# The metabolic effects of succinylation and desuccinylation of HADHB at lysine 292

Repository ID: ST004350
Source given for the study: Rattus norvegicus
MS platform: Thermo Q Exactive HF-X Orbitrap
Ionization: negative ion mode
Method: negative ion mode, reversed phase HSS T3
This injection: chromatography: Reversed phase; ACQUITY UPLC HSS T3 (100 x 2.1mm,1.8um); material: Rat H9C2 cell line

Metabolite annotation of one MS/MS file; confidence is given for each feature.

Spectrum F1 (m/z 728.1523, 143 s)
78.958 999 O3P-
96.968 139 H2O4P-
158.925 122
339.076 117
381.091 101
134.046 81
346.053 77
408.011 77
272.957 69
461.059 68
208.036 31
357.091 30
399.099 26
328.045 26
191.010 20
Result: Ion C23H36N7O14P2S-, likely [M-H]- of C23H37N7O14P2S; structure open. Likely class: Fatty Acyls. (p = 0.97).
Ranked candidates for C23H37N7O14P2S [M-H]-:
- 43% 3'-dephospho-acetyl-coenzyme A, CC(=O)SCCNC(=O)CCNC(=O)C(O)C(C)(C)COP(=O)(O)OP(=O)(O)OCC1OC(n2cnc3c(N)ncnc32)C(O)C1O
- 57% not listed

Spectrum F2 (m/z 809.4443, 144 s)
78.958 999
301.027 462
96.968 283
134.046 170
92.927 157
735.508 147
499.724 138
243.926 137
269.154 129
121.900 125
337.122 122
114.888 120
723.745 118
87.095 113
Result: Unknown.

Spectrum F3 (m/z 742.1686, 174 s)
78.958 999 O3P-
96.968 149 H2O4P-
158.925 125
339.078 96
395.101 91
134.046 87
346.053 80
408.012 75
272.958 66
475.071 62
208.037 35
328.046 30
301.027 23
128.035 22
191.010 20
Result: Ion C24H38N7O14P2S-, likely [M-H]- of C24H39N7O14P2S; structure open. Likely class: Fatty Acyls. (p = 0.97).
Ranked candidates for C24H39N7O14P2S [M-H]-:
- 19% CCC(=O)SCCNC(=O)CCNC(=O)C(O)C(C)(C)COP(=O)(O)OP(=O)(O)OCC1OC(n2cnc3c(N)ncnc32)C(O)C1O (in silico)
- 81% not listed
